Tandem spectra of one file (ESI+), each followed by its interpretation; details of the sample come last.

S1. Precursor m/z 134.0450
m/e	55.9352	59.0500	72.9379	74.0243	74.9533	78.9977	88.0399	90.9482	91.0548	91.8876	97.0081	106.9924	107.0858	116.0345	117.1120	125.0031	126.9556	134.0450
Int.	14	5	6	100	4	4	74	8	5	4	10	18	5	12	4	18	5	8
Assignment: C4H7NO4, seen as [M+H]+; assigned to Aspartic acid, NC(CC(=O)O)C(=O)O. Likely class: Carboxylic acids and derivatives. Confidence 0.95. Retention time: 82 s.
Structure candidates for C4H7NO4 [M+H]+, most likely first: Aspartic acid, NC(CC(=O)O)C(=O)O: 0.95 | other: 0.05
Annotated peaks: 59.0500 = C3H7O+ loss of CHNO3 | 74.0243 = C2H4NO2+ loss of C2H4O2 | 88.0399 = C3H6NO2+ loss of CH2O2 | 116.0345 = C4H6NO3+ loss of H2O | 134.0450 = C4H8NO4+ precursor

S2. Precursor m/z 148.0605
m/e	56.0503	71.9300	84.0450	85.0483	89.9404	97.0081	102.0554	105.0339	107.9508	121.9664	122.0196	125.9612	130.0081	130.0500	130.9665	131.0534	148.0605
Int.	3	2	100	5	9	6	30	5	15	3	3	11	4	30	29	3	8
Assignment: C5H9NO4, seen as [M+H]+; assigned to glutamic acid, NC(CCC(=O)O)C(=O)O. Likely class: Carboxylic acids and derivatives. Confidence 0.94. Retention time: 70 s.
Structure candidates for C5H9NO4 [M+H]+, most likely first: glutamic acid, NC(CCC(=O)O)C(=O)O: 0.94 | other: 0.06
Annotated peaks: 84.0450 = C4H6NO+ loss of CH2O2 + H2O | 102.0554 = C4H8NO2+ loss of CH2O2 | 130.0500 = C5H8NO3+ loss of H2O | 148.0605 = C5H10NO4+ precursor

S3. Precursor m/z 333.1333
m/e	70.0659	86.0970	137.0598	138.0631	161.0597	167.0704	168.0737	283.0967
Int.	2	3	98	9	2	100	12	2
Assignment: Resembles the [M+H]+ spectrum of Epiafzelechin Trimethyl Ether (COc1ccc(C2Oc3cc(OC)cc(OC)c3CC2O)cc1, m/z 317.1384); the precursor differs by +O. That gives C18H20O6 ([M+H]+). The link is tentative. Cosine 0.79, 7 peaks. Retention time: 130 s.
Annotated peaks: 137.0598 = C8H9O2+ loss of C10H12O4 | 161.0597 = C10H9O2+ loss of C8H12O4 | 167.0704 = C9H11O3+ loss of C9H10O3

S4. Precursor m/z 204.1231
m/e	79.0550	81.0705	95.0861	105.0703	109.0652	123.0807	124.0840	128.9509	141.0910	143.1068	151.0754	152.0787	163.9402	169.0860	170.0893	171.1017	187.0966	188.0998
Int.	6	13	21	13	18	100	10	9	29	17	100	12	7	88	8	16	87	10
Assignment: The ion is C9H18NO4+. Confidence 1.00. Retention time: 135 s.
Annotated peaks: 79.0550 = C6H7+ loss of C3H11NO4 | 81.0705 = C6H9+ loss of C3H9NO4 | 95.0861 = C7H11+ loss of C2H7NO4 | 105.0703 = C8H9+ loss of CH9NO4 | 109.0652 = C7H9O+ loss of C2H9NO3 | 123.0807 = C8H11O+ loss of CH7NO3 | 141.0910 = C8H13O2+ loss of CH5NO2 | 143.1068 = C8H15O2+ loss of CH3NO2 | 151.0754 = C9H11O2+ loss of 2 H2O + NH3 | 169.0860 = C9H13O3+ loss of H2O + NH3 | 187.0966 = C9H15O4+ loss of NH3

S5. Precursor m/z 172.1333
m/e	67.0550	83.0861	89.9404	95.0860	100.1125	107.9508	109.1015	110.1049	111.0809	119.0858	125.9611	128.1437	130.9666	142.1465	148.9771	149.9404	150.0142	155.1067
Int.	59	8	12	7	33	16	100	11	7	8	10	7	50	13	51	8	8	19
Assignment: The ion is C9H18NO2+. Confidence 0.99. Retention time: 130 s.
Annotated peaks: 67.0550 = C5H7+ loss of C4H11NO2 | 83.0861 = C6H11+ loss of C3H7NO2 | 95.0860 = C7H11+ loss of C2H7NO2 | 109.1015 = C8H13+ loss of CH5NO2 | 111.0809 = C7H11O+ loss of C2H7NO | 119.0858 = C9H11+ loss of 2 H2O + NH3 | 155.1067 = C9H15O2+ loss of NH3

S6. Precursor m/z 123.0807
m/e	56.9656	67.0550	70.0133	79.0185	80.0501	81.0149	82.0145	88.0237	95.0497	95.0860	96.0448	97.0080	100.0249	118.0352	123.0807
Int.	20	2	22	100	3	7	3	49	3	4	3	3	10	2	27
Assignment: Ion C8H11O+, likely [M+H]+ of C8H10O; structure open. Confidence 0.98. Retention time: 113 s.
Annotated peaks: 79.0185 = C5H3O+ loss of C3H8 | 123.0807 = C8H11O+ precursor

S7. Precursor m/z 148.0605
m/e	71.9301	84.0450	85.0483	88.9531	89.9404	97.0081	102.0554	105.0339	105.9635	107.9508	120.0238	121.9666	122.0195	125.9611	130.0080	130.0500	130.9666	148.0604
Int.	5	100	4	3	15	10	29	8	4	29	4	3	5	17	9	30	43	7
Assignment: C5H9NO4, seen as [M+H]+; assigned to glutamic acid, NC(CCC(=O)O)C(=O)O. Likely class: Carboxylic acids and derivatives. Confidence 0.94. Retention time: 91 s.
Structure candidates for C5H9NO4 [M+H]+, most likely first: glutamic acid, NC(CCC(=O)O)C(=O)O: 0.94 | other: 0.06
Annotated peaks: 84.0450 = C4H6NO+ loss of CH2O2 + H2O | 102.0554 = C4H8NO2+ loss of CH2O2 | 130.0500 = C5H8NO3+ loss of H2O | 148.0604 = C5H10NO4+ precursor

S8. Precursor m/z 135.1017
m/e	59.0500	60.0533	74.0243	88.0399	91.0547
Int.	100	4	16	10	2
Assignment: Ion C6H15O3+, likely [M+H]+ of C6H14O3; structure open. Likely class: Organooxygen compounds. Confidence 0.97. Retention time: 40 s.
Annotated peaks: 59.0500 = C3H7O+ loss of C3H8O2

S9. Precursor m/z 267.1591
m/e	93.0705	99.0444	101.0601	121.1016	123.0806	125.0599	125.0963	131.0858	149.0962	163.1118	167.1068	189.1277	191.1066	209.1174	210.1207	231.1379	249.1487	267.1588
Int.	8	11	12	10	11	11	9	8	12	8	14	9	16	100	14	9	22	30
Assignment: The ion is C15H23O4+. Confidence 1.00. Retention time: 178 s.
Annotated peaks: 93.0705 = C7H9+ loss of C8H14O4 | 99.0444 = C5H7O2+ loss of C10H16O2 | 101.0601 = C5H9O2+ loss of C10H14O2 | 121.1016 = C9H13+ loss of C6H10O4 | 123.0806 = C8H11O+ loss of C7H12O3 | 125.0599 = C7H9O2+ loss of C8H14O2 | 125.0963 = C8H13O+ loss of C7H10O3 | 131.0858 = C10H11+ loss of C5H12O4 | 149.0962 = C10H13O+ loss of C5H10O3 | 163.1118 = C11H15O+ loss of C4H8O3 | 167.1068 = C10H15O2+ loss of C5H8O2 | 189.1277 = C13H17O+ loss of C2H6O3 | 191.1066 = C12H15O2+ loss of C3H8O2 | 209.1174 = C12H17O3+ loss of C3H6O | 231.1379 = C15H19O2+ loss of 2 H2O | 249.1487 = C15H21O3+ loss of H2O | 267.1588 = C15H23O4+ precursor

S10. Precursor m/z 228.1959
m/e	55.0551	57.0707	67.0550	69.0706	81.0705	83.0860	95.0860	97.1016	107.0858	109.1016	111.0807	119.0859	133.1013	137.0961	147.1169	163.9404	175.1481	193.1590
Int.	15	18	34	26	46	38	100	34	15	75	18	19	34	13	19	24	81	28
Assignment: The ion is C13H26NO2+. Likely class: Fatty Acyls. Confidence 1.00. Retention time: 258 s.
Annotated peaks: 55.0551 = C4H7+ loss of C9H19NO2 | 57.0707 = C4H9+ loss of C9H17NO2 | 67.0550 = C5H7+ loss of C8H19NO2 | 69.0706 = C5H9+ loss of C8H17NO2 | 81.0705 = C6H9+ loss of C7H17NO2 | 83.0860 = C6H11+ loss of C7H15NO2 | 95.0860 = C7H11+ loss of C6H15NO2 | 97.1016 = C7H13+ loss of C6H13NO2 | 107.0858 = C8H11+ loss of C5H15NO2 | 109.1016 = C8H13+ loss of C5H13NO2 | 111.0807 = C7H11O+ loss of C6H15NO | 119.0859 = C9H11+ loss of C4H15NO2 | 133.1013 = C10H13+ loss of C3H13NO2 | 147.1169 = C11H15+ loss of C2H11NO2 | 175.1481 = C13H19+ loss of 2 H2O + NH3 | 193.1590 = C13H21O+ loss of H2O + NH3

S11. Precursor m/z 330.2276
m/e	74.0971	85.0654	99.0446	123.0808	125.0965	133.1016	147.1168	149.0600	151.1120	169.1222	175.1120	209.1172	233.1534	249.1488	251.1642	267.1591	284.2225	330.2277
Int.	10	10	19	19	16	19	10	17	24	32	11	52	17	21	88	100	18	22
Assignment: Ion C17H32NO5+, likely [M+NH4]+ of C17H28O5; structure open. Confidence 0.84. Retention time: 179 s.
Structure candidates for C17H28O5 [M+NH4]+, most likely first: Arteether, CCOC1OC2OC3(C)CCC4C(C)CCC(C1C)C24OO3: 0.22 | other: 0.78
Annotated peaks: 85.0654 = C5H9O+ | 99.0446 = C5H7O2+ | 123.0808 = C8H11O+ | 125.0965 = C8H13O+ | 133.1016 = C10H13+ loss of C7H19NO5 | 147.1168 = C11H15+ loss of C6H17NO5 | 149.0600 = C9H9O2+ loss of C8H23NO3 | 151.1120 = C10H15O+ loss of C7H17NO4 | 169.1222 = C10H17O2+ loss of C7H15NO3 | 175.1120 = C12H15O+ loss of C5H17NO4 | 233.1534 = C15H21O2+ loss of C2H11NO3 | 249.1488 = C15H21O3+ loss of C2H11NO2 | 251.1642 = C15H23O3+ loss of C2H9NO2 | 267.1591 = C15H23O4+ loss of C2H9NO | 284.2225 = C16H30NO3+ loss of CH2O2 | 330.2277 = C17H32NO5+ precursor

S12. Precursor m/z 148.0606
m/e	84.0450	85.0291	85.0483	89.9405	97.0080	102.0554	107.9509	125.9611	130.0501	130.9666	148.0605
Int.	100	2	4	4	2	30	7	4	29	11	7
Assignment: Neutral formula C5H9NO4 ([M+H]+); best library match glutamic acid, SMILES NC(CCC(=O)O)C(=O)O. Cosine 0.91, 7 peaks. Retention time: 49 s.
Annotated peaks: 84.0450 = C4H6NO+ loss of CH2O2 + H2O | 85.0291 = C4H5O2+ loss of CH5NO2 | 102.0554 = C4H8NO2+ loss of CH2O2 | 130.0501 = C5H8NO3+ loss of H2O | 148.0605 = C5H10NO4+ precursor

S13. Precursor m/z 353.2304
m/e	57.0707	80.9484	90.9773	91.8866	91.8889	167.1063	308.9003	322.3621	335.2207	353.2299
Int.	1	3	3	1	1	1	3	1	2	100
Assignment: No annotation. Retention time: 230 s.

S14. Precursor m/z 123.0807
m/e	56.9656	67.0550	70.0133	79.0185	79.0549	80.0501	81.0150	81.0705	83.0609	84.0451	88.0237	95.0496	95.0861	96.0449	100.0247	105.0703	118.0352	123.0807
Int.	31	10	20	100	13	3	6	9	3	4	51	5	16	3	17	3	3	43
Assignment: Ion C8H11O+, likely [M+H]+ of C8H10O; structure open. Confidence 0.98. Retention time: 146 s.
Annotated peaks: 67.0550 = C5H7+ loss of C3H4O | 79.0185 = C5H3O+ loss of C3H8 | 79.0549 = C6H7+ loss of C2H4O | 81.0705 = C6H9+ loss of C2H2O | 95.0496 = C6H7O+ loss of C2H4 | 95.0861 = C7H11+ loss of CO | 123.0807 = C8H11O+ precursor

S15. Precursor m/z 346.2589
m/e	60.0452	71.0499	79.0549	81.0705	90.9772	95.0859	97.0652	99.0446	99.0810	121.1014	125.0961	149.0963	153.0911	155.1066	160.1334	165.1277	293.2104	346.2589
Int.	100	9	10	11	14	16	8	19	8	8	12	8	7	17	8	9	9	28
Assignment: Ion C18H36NO5+, likely [M+H]+ of C18H35NO5; structure open. Confidence 0.92. Retention time: 202 s.
Annotated peaks: 60.0452 = C2H6NO+ | 71.0499 = C4H7O+ | 79.0549 = C6H7+ | 81.0705 = C6H9+ | 95.0859 = C7H11+ | 97.0652 = C6H9O+ | 99.0446 = C5H7O2+ | 99.0810 = C6H11O+ | 121.1014 = C9H13+ | 125.0961 = C8H13O+ | 149.0963 = C10H13O+ loss of C8H23NO4 | 153.0911 = C9H13O2+ loss of C9H23NO3 | 155.1066 = C9H15O2+ loss of C9H21NO3 | 160.1334 = C8H18NO2+ loss of C10H18O3 | 165.1277 = C11H17O+ loss of C7H19NO4 | 346.2589 = C18H36NO5+ precursor

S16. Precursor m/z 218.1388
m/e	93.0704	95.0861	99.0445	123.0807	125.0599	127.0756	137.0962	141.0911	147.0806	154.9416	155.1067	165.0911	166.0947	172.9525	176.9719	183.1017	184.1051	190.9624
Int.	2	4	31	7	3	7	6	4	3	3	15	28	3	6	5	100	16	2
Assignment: Ion C10H20NO4+, likely [M+NH4]+ of C10H16O4; structure open. Confidence 0.98. Retention time: 94 s.
Structure candidates for C10H16O4 [M+NH4]+, most likely first: 6,9-dioxo-decanoic acid, CC(=O)CCC(=O)CCCCC(=O)O: 0.18 | other: 0.82
Annotated peaks: 99.0445 = C5H7O2+ loss of C5H13NO2 | 123.0807 = C8H11O+ loss of C2H9NO3 | 127.0756 = C7H11O2+ loss of C3H9NO2 | 137.0962 = C9H13O+ loss of CH7NO3 | 141.0911 = C8H13O2+ loss of C2H7NO2 | 155.1067 = C9H15O2+ loss of CH5NO2 | 165.0911 = C10H13O2+ loss of 2 H2O + NH3 | 183.1017 = C10H15O3+ loss of H2O + NH3

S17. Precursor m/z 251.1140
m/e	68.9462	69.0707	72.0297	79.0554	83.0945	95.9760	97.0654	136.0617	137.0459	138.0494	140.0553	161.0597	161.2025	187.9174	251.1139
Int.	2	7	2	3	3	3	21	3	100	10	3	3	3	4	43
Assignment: Ion C11H15N4O3+, likely [M+H]+ of C11H14N4O3; structure open. Confidence 0.94. Retention time: 39 s.
Structure candidates for C11H14N4O3 [M+H]+, most likely first: O=C(O)CCCCCn1cnc2c(=O)[nH]cnc21 (in silico): 0.18 | Aristeromycin M, CC1CC(n2cnc3c(=O)[nH]cnc32)C(O)C1O: 0.06 | other: 0.76
Annotated peaks: 69.0707 = C5H9+ loss of C6H6N4O3 | 97.0654 = C6H9O+ loss of C5H6N4O2 | 137.0459 = C5H5N4O+ loss of C6H10O2 | 251.1139 = C11H15N4O3+ precursor

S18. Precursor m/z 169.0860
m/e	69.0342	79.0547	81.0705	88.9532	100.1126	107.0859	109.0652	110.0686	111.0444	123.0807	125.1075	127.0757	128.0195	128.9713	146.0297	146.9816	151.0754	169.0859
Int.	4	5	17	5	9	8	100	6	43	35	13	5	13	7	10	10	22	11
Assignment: Ion C9H13O3+, likely [M+H]+ of C9H12O3; structure open. Confidence 0.91. Retention time: 112 s.
Annotated peaks: 69.0342 = C4H5O+ loss of C5H8O2 | 79.0547 = C6H7+ loss of C3H6O3 | 81.0705 = C6H9+ loss of C3H4O3 | 107.0859 = C8H11+ loss of CH2O3 | 109.0652 = C7H9O+ loss of C2H4O2 | 111.0444 = C6H7O2+ loss of C3H6O | 123.0807 = C8H11O+ loss of CH2O2 | 127.0757 = C7H11O2+ loss of C2H2O | 151.0754 = C9H11O2+ loss of H2O | 169.0859 = C9H13O3+ precursor

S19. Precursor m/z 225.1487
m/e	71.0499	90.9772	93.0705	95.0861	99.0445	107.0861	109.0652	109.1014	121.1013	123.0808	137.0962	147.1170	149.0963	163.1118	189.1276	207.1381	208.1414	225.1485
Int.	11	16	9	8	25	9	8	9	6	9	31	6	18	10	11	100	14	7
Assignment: The ion is C13H21O3+. Confidence 1.00. Retention time: 179 s.
Annotated peaks: 71.0499 = C4H7O+ loss of C9H14O2 | 93.0705 = C7H9+ loss of C6H12O3 | 95.0861 = C7H11+ loss of C6H10O3 | 99.0445 = C5H7O2+ loss of C8H14O | 107.0861 = C8H11+ loss of C5H10O3 | 109.0652 = C7H9O+ loss of C6H12O2 | 109.1014 = C8H13+ loss of C5H8O3 | 121.1013 = C9H13+ loss of C4H8O3 | 123.0808 = C8H11O+ loss of C5H10O2 | 137.0962 = C9H13O+ loss of C4H8O2 | 147.1170 = C11H15+ loss of C2H6O3 | 149.0963 = C10H13O+ loss of C3H8O2 | 163.1118 = C11H15O+ loss of C2H6O2 | 189.1276 = C13H17O+ loss of 2 H2O | 207.1381 = C13H19O2+ loss of H2O | 225.1485 = C13H21O3+ precursor

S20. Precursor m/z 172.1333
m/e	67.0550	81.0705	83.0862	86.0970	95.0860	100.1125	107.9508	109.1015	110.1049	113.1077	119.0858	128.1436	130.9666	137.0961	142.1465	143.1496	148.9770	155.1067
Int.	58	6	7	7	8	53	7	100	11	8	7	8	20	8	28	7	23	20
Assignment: The ion is C9H18NO2+. Confidence 1.00. Retention time: 174 s.
Annotated peaks: 67.0550 = C5H7+ loss of C4H11NO2 | 81.0705 = C6H9+ loss of C3H9NO2 | 83.0862 = C6H11+ loss of C3H7NO2 | 95.0860 = C7H11+ loss of C2H7NO2 | 109.1015 = C8H13+ loss of CH5NO2 | 119.0858 = C9H11+ loss of 2 H2O + NH3 | 137.0961 = C9H13O+ loss of H2O + NH3 | 155.1067 = C9H15O2+ loss of NH3

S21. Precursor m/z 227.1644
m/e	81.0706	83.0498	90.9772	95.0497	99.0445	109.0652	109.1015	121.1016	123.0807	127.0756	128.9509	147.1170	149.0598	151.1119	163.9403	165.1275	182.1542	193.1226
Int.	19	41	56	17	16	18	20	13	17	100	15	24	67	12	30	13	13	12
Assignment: Ion C13H23O3+, likely [M+H]+ of C13H22O3; structure open. Confidence 0.97. Retention time: 203 s.
Annotated peaks: 81.0706 = C6H9+ loss of C7H14O3 | 83.0498 = C5H7O+ loss of C8H16O2 | 95.0497 = C6H7O+ loss of C7H16O2 | 99.0445 = C5H7O2+ loss of C8H16O | 109.0652 = C7H9O+ loss of C6H14O2 | 109.1015 = C8H13+ loss of C5H10O3 | 121.1016 = C9H13+ loss of C4H10O3 | 123.0807 = C8H11O+ loss of C5H12O2 | 127.0756 = C7H11O2+ loss of C6H12O | 147.1170 = C11H15+ loss of C2H8O3 | 151.1119 = C10H15O+ loss of C3H8O2 | 165.1275 = C11H17O+ loss of C2H6O2 | 193.1226 = C12H17O2+ loss of CH6O

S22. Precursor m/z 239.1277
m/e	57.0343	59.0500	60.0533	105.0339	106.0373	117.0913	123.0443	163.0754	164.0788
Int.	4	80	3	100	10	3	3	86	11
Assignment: Ion C13H19O4+, likely [M+H]+ of C13H18O4; structure open. Confidence 0.99. Retention time: 234 s.
Structure candidates for C13H18O4 [M+H]+, most likely first: 1-(1-hydroxypropan-2-yloxy)propan-2-yl benzoate, CC(CO)OCC(C)OC(=O)c1ccccc1: 0.05 | 3-(3-hydroxypropoxy)propyl benzoate, O=C(OCCCOCCCO)c1ccccc1: 0.04 | 1-(2-hydroxypropoxy)propan-2-yl benzoate, CC(O)COCC(C)OC(=O)c1ccccc1: 0.03 | other: 0.88
Annotated peaks: 57.0343 = C3H5O+ loss of C10H14O3 | 59.0500 = C3H7O+ loss of C10H12O3 | 105.0339 = C7H5O+ loss of C6H14O3 | 163.0754 = C10H11O2+ loss of C3H8O2

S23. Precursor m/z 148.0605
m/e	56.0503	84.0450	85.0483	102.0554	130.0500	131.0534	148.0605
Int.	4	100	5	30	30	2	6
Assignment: C5H9NO4, seen as [M+H]+. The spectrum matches glutamic acid, NC(CCC(=O)O)C(=O)O (MSI level 2). (Organic acids and derivatives > Carboxylic acids and derivatives). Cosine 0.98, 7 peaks. Retention time: 16 s.
Annotated peaks: 56.0503 = C3H6N+ loss of C2H4O4 | 84.0450 = C4H6NO+ loss of CH2O2 + H2O | 102.0554 = C4H8NO2+ loss of CH2O2 | 130.0500 = C5H8NO3+ loss of H2O | 148.0605 = C5H10NO4+ precursor

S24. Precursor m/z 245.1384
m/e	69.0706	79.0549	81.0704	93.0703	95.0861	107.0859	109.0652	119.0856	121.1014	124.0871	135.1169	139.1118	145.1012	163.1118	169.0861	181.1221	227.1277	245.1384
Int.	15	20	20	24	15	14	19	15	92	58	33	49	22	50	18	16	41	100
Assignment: Ion C12H21O5+, likely [M+H]+ of C12H20O5; structure open. Confidence 0.91. Retention time: 187 s.
Structure candidates for C12H20O5 [M+H]+, most likely first: Pandangolide 1a, CC1CCCCCC(O)C(=O)C(O)CC(=O)O1: 0.09 | 6-[5-(carboxymethyl)oxolan-2-yl]hexanoic acid, O=C(O)CCCCCC1CCC(CC(=O)O)O1: 0.05 | O=C(O)CCCCCCCC1OC(=O)CC1O: 0.03 | other: 0.83
Annotated peaks: 69.0706 = C5H9+ loss of C7H12O5 | 79.0549 = C6H7+ loss of C6H14O5 | 81.0704 = C6H9+ loss of C6H12O5 | 93.0703 = C7H9+ loss of C5H12O5 | 95.0861 = C7H11+ loss of C5H10O5 | 107.0859 = C8H11+ loss of C4H10O5 | 109.0652 = C7H9O+ loss of C5H12O4 | 119.0856 = C9H11+ loss of C3H10O5 | 121.1014 = C9H13+ loss of C3H8O5 | 135.1169 = C10H15+ loss of C2H6O5 | 139.1118 = C9H15O+ loss of C3H6O4 | 145.1012 = C11H13+ loss of CH8O5 | 163.1118 = C11H15O+ loss of CH6O4 | 169.0861 = C9H13O3+ loss of C3H8O2 | 181.1221 = C11H17O2+ loss of CH2O2 + H2O | 227.1277 = C12H19O4+ loss of H2O | 245.1384 = C12H21O5+ precursor

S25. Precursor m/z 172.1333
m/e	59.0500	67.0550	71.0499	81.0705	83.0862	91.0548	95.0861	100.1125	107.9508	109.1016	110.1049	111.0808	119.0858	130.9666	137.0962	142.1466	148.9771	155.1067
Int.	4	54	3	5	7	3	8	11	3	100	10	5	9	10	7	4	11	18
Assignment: The ion is C9H18NO2+. Possibly formed in the source. Confidence 1.00. Retention time: 141 s.
Annotated peaks: 67.0550 = C5H7+ loss of C4H11NO2 | 81.0705 = C6H9+ loss of C3H9NO2 | 83.0862 = C6H11+ loss of C3H7NO2 | 95.0861 = C7H11+ loss of C2H7NO2 | 109.1016 = C8H13+ loss of CH5NO2 | 111.0808 = C7H11O+ loss of C2H7NO | 119.0858 = C9H11+ loss of 2 H2O + NH3 | 137.0962 = C9H13O+ loss of H2O + NH3 | 155.1067 = C9H15O2+ loss of NH3

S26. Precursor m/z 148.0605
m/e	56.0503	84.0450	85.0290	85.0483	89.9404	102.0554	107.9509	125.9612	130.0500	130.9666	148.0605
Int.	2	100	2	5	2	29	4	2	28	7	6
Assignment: C5H9NO4, seen as [M+H]+. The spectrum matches glutamic acid, NC(CCC(=O)O)C(=O)O (MSI level 2). (Carboxylic acids and derivatives). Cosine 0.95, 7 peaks. Retention time: 38 s.
Annotated peaks: 56.0503 = C3H6N+ loss of C2H4O4 | 84.0450 = C4H6NO+ loss of CH2O2 + H2O | 85.0290 = C4H5O2+ loss of CH5NO2 | 102.0554 = C4H8NO2+ loss of CH2O2 | 130.0500 = C5H8NO3+ loss of H2O | 148.0605 = C5H10NO4+ precursor

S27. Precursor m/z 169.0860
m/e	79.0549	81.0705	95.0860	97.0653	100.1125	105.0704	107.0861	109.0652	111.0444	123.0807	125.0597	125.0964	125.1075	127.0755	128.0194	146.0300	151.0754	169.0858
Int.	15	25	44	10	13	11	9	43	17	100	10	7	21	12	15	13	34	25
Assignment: The ion is C9H13O3+. Confidence 1.00. Retention time: 135 s.
Annotated peaks: 79.0549 = C6H7+ loss of C3H6O3 | 81.0705 = C6H9+ loss of C3H4O3 | 95.0860 = C7H11+ loss of C2H2O3 | 97.0653 = C6H9O+ loss of C3H4O2 | 105.0704 = C8H9+ loss of CH2O2 + H2O | 107.0861 = C8H11+ loss of CH2O3 | 109.0652 = C7H9O+ loss of C2H4O2 | 111.0444 = C6H7O2+ loss of C3H6O | 123.0807 = C8H11O+ loss of CH2O2 | 125.0597 = C7H9O2+ loss of C2H4O | 125.0964 = C8H13O+ loss of CO2 | 127.0755 = C7H11O2+ loss of C2H2O | 151.0754 = C9H11O2+ loss of H2O | 169.0858 = C9H13O3+ precursor

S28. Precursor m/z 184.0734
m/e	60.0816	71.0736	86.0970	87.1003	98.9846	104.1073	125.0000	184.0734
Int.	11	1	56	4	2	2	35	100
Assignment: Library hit: Phosphocholine; C5H15NO4P; [M]+; C(COP(=O)(O)O)[N+](C)(C)C. Belongs to Organonitrogen compounds. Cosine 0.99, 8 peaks. Retention time: 16 s.
Annotated peaks: 60.0816 = C3H10N+ protonated trimethylamine | 86.0970 = C5H12N+ loss of H3PO4 | 98.9846 = H4O4P+ loss of C5H11N | 104.1073 = C5H14NO+ choline | 125.0000 = C2H6O4P+ loss of C3H9N | 184.0734 = C5H15NO4P+ precursor

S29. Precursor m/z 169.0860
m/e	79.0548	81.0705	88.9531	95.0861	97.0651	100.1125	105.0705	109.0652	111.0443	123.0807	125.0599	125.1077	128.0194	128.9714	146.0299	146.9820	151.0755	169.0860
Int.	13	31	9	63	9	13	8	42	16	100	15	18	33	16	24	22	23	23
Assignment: Ion C9H13O3+, likely [M+H]+ of C9H12O3; structure open. Confidence 0.89. Retention time: 102 s.
Annotated peaks: 79.0548 = C6H7+ loss of C3H6O3 | 81.0705 = C6H9+ loss of C3H4O3 | 95.0861 = C7H11+ loss of C2H2O3 | 97.0651 = C6H9O+ loss of C3H4O2 | 105.0705 = C8H9+ loss of CH2O2 + H2O | 109.0652 = C7H9O+ loss of C2H4O2 | 111.0443 = C6H7O2+ loss of C3H6O | 123.0807 = C8H11O+ loss of CH2O2 | 125.0599 = C7H9O2+ loss of C2H4O | 151.0755 = C9H11O2+ loss of H2O | 169.0860 = C9H13O3+ precursor

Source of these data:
Organism or sample type: Homo sapiens
Mass spectrometer: Q Exactive
Study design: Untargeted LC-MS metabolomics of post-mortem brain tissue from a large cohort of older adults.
Material: brain tissue
Data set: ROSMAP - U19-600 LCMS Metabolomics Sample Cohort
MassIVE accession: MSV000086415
